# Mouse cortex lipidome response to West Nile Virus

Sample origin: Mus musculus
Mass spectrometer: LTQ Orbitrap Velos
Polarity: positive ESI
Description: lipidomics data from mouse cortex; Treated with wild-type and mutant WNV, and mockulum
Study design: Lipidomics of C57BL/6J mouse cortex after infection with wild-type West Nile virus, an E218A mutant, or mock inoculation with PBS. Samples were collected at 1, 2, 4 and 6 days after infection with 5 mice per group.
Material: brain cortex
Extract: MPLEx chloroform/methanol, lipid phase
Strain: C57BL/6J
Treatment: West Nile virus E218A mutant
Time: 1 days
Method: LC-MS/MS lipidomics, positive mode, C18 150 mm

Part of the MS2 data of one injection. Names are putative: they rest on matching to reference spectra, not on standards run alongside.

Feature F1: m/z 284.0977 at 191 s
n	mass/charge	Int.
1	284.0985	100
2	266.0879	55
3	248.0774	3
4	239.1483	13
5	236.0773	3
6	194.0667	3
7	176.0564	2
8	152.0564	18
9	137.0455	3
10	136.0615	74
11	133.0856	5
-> Likely formula C10H13N5O5 ([M+H]+, ion C10H14N5O5+). (p = 0.87).
Peak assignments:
- 284.0985 = C10H14N5O5+ precursor
- 266.0879 = C10H12N5O4+ (H2O lost)
- 248.0774 = C10H10N5O3+ (2 H2O lost)
- 194.0667 = C7H8N5O2+ (C3H6O3 lost)
- 152.0564 = C5H6N5O+ (C5H8O4 lost)
- 137.0455 = C5H5N4O+ (C5H9NO4 lost)
- 136.0615 = C5H6N5+ (C5H8O5 lost)

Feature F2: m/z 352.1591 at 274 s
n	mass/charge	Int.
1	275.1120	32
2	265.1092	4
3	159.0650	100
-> Likely formula C14H22O9 ([M+NH4]+, ion C14H26NO9+). (p = 1.00).
Peak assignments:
- 275.1120 = C12H19O7+ (C2H7NO2 lost)
- 159.0650 = C7H11O4+ (C7H15NO5 lost)
Structure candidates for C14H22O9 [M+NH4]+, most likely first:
- [2-acetyloxy-3-(2,3-diacetyloxypropoxy)propyl] acetate, CC(=O)OCC(COCC(COC(C)=O)OC(C)=O)OC(C)=O, p=0.45
- CC(=O)OCC(COC(C)=O)OC(COC(C)=O)COC(C)=O, p=0.13
- CC(=O)OCC(COC(C)=O)OCC(COC(C)=O)OC(C)=O, p=0.09
- other, p=0.33

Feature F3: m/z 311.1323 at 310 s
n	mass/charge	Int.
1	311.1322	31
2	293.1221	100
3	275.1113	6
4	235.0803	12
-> Best formula C12H22O9 as [M+H]+; not identified further.
Peak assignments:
- 311.1322 = C12H23O9+ precursor
- 293.1221 = C12H21O8+ (H2O lost)
- 275.1113 = C12H19O7+ (2 H2O lost)
- 235.0803 = C9H15O7+ (C3H8O2 lost)

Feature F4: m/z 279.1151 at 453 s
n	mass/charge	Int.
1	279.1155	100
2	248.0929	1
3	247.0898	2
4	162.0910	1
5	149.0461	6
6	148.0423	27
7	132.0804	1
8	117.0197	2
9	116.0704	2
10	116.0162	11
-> Best formula C14H18N2O2S as [M+H]+; not identified further.
Peak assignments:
- 279.1155 = C14H19N2O2S+ precursor
- 247.0898 = C13H15N2OS+ (CH4O lost)
- 148.0423 = C5H10NO2S+ (C9H9N lost)
- 116.0704 = C5H10NO2+ (C9H9NS lost)
- 116.0162 = C4H6NOS+ (C10H13NO lost)

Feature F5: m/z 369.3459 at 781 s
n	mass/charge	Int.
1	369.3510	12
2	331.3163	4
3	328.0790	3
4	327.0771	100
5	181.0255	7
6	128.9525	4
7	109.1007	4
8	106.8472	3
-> Not annotated.

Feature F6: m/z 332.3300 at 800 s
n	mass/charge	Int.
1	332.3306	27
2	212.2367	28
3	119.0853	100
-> The ion is C23H42N+. Class: Benzene and substituted derivatives. (p = 1.00).
Peak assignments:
- 332.3306 = C23H42N+ precursor
- 212.2367 = C14H30N+ (C9H12 lost)
- 119.0853 = C9H11+

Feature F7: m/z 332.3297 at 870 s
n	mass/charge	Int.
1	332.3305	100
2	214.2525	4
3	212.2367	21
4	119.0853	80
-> The ion is C23H42N+. Class: Benzene and substituted derivatives. (p = 1.00).
Peak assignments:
- 332.3305 = C23H42N+ precursor
- 214.2525 = C14H32N+ (C9H10 lost)
- 212.2367 = C14H30N+ (C9H12 lost)
- 119.0853 = C9H11+

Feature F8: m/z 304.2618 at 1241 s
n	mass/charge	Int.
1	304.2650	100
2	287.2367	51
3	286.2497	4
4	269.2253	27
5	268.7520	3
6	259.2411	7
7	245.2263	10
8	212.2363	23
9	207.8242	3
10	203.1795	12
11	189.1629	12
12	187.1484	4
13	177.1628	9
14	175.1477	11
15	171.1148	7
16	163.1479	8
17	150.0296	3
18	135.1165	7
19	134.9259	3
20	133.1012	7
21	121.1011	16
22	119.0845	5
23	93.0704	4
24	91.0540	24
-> C20H33NO, [M+H]+: FA 20:4 amide or an isomer (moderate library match). The chain is known only by its carbons and double bonds. (fatty acid amide).
Peak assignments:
- 304.2650 = C20H34NO+ precursor
- 287.2367 = C20H31O+ (NH3 lost)
- 269.2253 = C20H29+ (H2O + NH3 lost)
- 259.2411 = C19H31+ (CH3NO lost)
- 245.2263 = C18H29+ (C2H5NO lost)
- 203.1795 = C15H23+ (C5H11NO lost)
- 189.1629 = C14H21+ (C6H13NO lost)
- 187.1484 = C14H19+ (C6H15NO lost)
- 177.1628 = C13H21+ (C7H13NO lost)
- 175.1477 = C13H19+ (C7H15NO lost)
- 163.1479 = C12H19+ (C8H15NO lost)
- 135.1165 = C10H15+ (C10H19NO lost)
- 133.1012 = C10H13+ (C10H21NO lost)
- 121.1011 = C9H13+ (C11H21NO lost)
- 119.0845 = C9H11+ (C11H23NO lost)
- 93.0704 = C7H9+
- 91.0540 = C7H7+

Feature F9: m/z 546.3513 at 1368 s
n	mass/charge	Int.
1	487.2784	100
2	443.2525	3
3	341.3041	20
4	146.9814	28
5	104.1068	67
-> C26H54NO7P, seen as [M+Na]+: LPC 18:0. Branching and the place of the chain on the backbone are not determined. Belongs to lysophosphatidylcholine.
Peak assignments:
- 487.2784 = C23H45NaO7P+ (C3H9N lost)
- 443.2525 = C21H41NaO6P+ (C5H13NO lost)
- 341.3041 = C21H41O3+
- 146.9814 = C2H5NaO4P+
- 104.1068 = C5H14NO+

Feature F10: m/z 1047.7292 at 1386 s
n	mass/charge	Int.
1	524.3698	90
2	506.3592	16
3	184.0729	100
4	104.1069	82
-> The ion is C52H109N2O14P2+. Class: Glycerophospholipids. (p = 0.99).
Peak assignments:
- 506.3592 = C26H53NO6P+
- 184.0729 = C5H15NO4P+
- 104.1069 = C5H14NO+

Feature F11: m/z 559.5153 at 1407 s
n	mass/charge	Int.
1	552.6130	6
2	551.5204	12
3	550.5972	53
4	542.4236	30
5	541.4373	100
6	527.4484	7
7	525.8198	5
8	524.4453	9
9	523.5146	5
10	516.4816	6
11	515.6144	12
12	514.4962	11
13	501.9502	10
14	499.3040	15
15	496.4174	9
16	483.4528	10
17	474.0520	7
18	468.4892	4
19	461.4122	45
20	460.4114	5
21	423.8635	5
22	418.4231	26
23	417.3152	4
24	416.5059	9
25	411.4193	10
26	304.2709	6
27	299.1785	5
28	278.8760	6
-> Unknown.

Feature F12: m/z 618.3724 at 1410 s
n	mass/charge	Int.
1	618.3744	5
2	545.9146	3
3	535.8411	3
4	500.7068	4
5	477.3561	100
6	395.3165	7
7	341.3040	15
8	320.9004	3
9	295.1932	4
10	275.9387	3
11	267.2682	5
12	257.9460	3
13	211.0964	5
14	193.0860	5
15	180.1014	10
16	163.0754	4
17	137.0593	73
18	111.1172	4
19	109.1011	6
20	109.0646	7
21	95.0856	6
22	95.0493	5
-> The ion is C31H57NO9P+. Class: Glycerophospholipids. (p = 0.96).
Peak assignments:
- 618.3744 = C31H57NO9P+ precursor
- 477.3561 = C29H49O5+ (C2H8NO4P lost)
- 395.3165 = C24H43O4+
- 341.3040 = C21H41O3+
- 267.2682 = C18H35O+
- 211.0964 = C11H15O4+
- 193.0860 = C11H13O3+
- 180.1014 = C10H14NO2+
- 163.0754 = C10H11O2+
- 137.0593 = C8H9O2+
- 109.1011 = C8H13+
- 109.0646 = C7H9O+
- 95.0856 = C7H11+
- 95.0493 = C6H7O+

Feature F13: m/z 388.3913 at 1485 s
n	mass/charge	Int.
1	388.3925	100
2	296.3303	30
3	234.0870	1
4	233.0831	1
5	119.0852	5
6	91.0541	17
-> N-Benzyldimethylstearyl ammonium, CCCCCCCCCCCCCCCCCC[N+](C)(C)Cc1ccccc1 or a close isomer (C27H50N, [M]+). Class: Benzene and substituted derivatives. (p = 0.96).
Peak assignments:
- 388.3925 = C27H50N+ precursor
- 296.3303 = C20H42N+ (C7H8 lost)
- 119.0852 = C9H11+
- 91.0541 = C7H7+
Structure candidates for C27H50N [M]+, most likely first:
- N-Benzyldimethylstearyl ammonium, CCCCCCCCCCCCCCCCCC[N+](C)(C)Cc1ccccc1, p=0.96
- other, p=0.04

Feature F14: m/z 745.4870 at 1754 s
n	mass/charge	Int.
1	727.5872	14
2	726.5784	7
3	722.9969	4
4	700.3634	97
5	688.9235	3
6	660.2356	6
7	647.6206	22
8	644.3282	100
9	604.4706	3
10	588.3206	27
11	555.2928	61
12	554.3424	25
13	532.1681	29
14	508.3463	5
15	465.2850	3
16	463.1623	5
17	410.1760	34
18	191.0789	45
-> No confident match or formula.

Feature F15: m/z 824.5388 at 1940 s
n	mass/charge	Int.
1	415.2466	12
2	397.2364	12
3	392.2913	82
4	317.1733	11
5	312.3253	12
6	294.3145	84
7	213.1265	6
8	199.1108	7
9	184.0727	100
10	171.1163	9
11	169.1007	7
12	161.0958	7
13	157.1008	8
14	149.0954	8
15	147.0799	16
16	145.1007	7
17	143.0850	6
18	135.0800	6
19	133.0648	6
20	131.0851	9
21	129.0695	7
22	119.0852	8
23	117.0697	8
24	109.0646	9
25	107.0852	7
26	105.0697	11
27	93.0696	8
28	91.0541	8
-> The ion is C45H79NO10P+. Class: Glycerophospholipids. (p = 0.92).
Peak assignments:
- 415.2466 = C25H35O5+
- 397.2364 = C25H33O4+
- 392.2913 = C20H43NO4P+
- 317.1733 = C19H25O4+
- 312.3253 = C20H42NO+
- 294.3145 = C20H40N+
- 213.1265 = C15H17O+
- 199.1108 = C14H15O+
- 184.0727 = C5H15NO4P+
- 171.1163 = C13H15+
- 169.1007 = C13H13+
- 161.0958 = C11H13O+
- 157.1008 = C12H13+
- 149.0954 = C10H13O+
- 147.0799 = C10H11O+
- 145.1007 = C11H13+
- 143.0850 = C11H11+
- 135.0800 = C9H11O+
- 133.0648 = C9H9O+
- 131.0851 = C10H11+
- 129.0695 = C10H9+
- 119.0852 = C9H11+
- 117.0697 = C9H9+
- 109.0646 = C7H9O+
- 107.0852 = C8H11+
- 105.0697 = C8H9+
- 93.0696 = C7H9+
- 91.0541 = C7H7+

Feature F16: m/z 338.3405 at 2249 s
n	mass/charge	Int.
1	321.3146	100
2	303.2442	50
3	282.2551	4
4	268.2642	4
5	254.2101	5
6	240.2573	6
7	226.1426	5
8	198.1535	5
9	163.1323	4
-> The ion is C22H44NO+. (p = 0.92).
Peak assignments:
- 321.3146 = C22H41O+ (NH3 lost)

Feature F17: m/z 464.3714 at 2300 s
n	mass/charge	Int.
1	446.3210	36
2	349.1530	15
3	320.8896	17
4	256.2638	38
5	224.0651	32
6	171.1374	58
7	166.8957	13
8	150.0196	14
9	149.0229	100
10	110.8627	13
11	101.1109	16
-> The ion is C28H50NO4+. Class: Benzene and substituted derivatives. (p = 0.99).
Peak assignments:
- 256.2638 = C16H34NO+
- 171.1374 = C10H19O2+
- 149.0229 = C8H5O3+

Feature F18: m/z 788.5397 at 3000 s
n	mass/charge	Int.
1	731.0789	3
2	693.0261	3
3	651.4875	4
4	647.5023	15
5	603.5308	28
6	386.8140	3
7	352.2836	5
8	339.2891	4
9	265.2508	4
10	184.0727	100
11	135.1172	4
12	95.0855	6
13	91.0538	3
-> Likely formula C42H78NO10P ([M+H]+, ion C42H79NO10P+). Class: Glycerophospholipids. (p = 0.97).
Peak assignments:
- 603.5308 = C39H71O4+ (C3H8NO6P lost)
- 352.2836 = C21H38NO3+
- 184.0727 = C5H15NO4P+
- 135.1172 = C10H15+
- 95.0855 = C7H11+

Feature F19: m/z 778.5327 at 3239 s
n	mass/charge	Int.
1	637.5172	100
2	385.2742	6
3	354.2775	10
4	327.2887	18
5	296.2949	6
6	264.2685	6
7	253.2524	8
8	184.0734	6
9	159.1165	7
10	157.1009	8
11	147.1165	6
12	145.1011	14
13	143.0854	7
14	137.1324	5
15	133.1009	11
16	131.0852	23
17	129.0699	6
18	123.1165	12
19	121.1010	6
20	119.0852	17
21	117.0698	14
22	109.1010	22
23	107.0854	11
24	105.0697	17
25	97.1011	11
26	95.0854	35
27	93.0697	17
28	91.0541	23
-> The ion is C44H77NO8P+. Class: Glycerophospholipids. (p = 0.97).
Peak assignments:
- 637.5172 = C42H69O4+ (C2H8NO4P lost)
- 385.2742 = C25H37O3+
- 327.2887 = C20H39O3+
- 296.2949 = C19H38NO+
- 264.2685 = C18H34N+
- 253.2524 = C17H33O+
- 184.0734 = C5H15NO4P+
- 159.1165 = C12H15+
- 157.1009 = C12H13+
- 147.1165 = C11H15+
- 145.1011 = C11H13+
- 143.0854 = C11H11+
- 137.1324 = C10H17+
- 133.1009 = C10H13+
- 131.0852 = C10H11+
- 129.0699 = C10H9+
- 123.1165 = C9H15+
- 121.1010 = C9H13+
- 119.0852 = C9H11+
- 117.0698 = C9H9+
- 109.1010 = C8H13+
- 107.0854 = C8H11+
- 105.0697 = C8H9+
- 97.1011 = C7H13+
- 95.0854 = C7H11+
- 93.0697 = C7H9+
- 91.0541 = C7H7+

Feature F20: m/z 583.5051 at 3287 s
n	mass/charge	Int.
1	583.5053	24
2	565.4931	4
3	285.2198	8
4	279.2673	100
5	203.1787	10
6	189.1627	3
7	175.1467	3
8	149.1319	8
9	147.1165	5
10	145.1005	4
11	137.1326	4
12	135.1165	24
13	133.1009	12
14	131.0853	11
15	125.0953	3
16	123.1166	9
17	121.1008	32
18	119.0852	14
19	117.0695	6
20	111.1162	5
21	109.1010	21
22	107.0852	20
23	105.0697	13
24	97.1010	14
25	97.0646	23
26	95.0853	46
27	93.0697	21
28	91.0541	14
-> Best ion formula, uncertain: C39H67O3+. (p = 0.51).
Peak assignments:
- 583.5053 = C39H67O3+ precursor
- 285.2198 = C20H29O+
- 279.2673 = C19H35O+
- 203.1787 = C15H23+
- 149.1319 = C11H17+
- 147.1165 = C11H15+
- 145.1005 = C11H13+
- 135.1165 = C10H15+
- 133.1009 = C10H13+
- 131.0853 = C10H11+
- 123.1166 = C9H15+
- 121.1008 = C9H13+
- 119.0852 = C9H11+
- 117.0695 = C9H9+
- 111.1162 = C8H15+
- 109.1010 = C8H13+
- 107.0852 = C8H11+
- 105.0697 = C8H9+
- 97.1010 = C7H13+
- 97.0646 = C6H9O+
- 95.0853 = C7H11+
- 93.0697 = C7H9+
- 91.0541 = C7H7+

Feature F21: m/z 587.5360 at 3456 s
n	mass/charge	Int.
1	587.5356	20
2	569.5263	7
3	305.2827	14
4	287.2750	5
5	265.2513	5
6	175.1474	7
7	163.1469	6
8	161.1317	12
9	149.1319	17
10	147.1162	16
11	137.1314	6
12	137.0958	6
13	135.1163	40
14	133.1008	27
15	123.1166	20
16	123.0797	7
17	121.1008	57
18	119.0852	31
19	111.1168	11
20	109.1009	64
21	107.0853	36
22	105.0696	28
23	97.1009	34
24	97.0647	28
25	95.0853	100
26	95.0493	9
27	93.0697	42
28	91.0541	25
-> Best ion formula, uncertain: C39H71O3+. (p = 0.71).
Peak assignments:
- 587.5356 = C39H71O3+ precursor
- 569.5263 = C39H69O2+ (H2O lost)
- 305.2827 = C21H37O+
- 265.2513 = C18H33O+
- 175.1474 = C13H19+
- 163.1469 = C12H19+
- 161.1317 = C12H17+
- 149.1319 = C11H17+
- 147.1162 = C11H15+
- 137.1314 = C10H17+
- 137.0958 = C9H13O+
- 135.1163 = C10H15+
- 133.1008 = C10H13+
- 123.1166 = C9H15+
- 123.0797 = C8H11O+
- 121.1008 = C9H13+
- 119.0852 = C9H11+
- 111.1168 = C8H15+
- 109.1009 = C8H13+
- 107.0853 = C8H11+
- 105.0696 = C8H9+
- 97.1009 = C7H13+
- 97.0647 = C6H9O+
- 95.0853 = C7H11+
- 95.0493 = C6H7O+
- 93.0697 = C7H9+
- 91.0541 = C7H7+

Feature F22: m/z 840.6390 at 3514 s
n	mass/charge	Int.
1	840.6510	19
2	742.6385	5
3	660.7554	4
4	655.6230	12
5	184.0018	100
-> No confident match or formula.
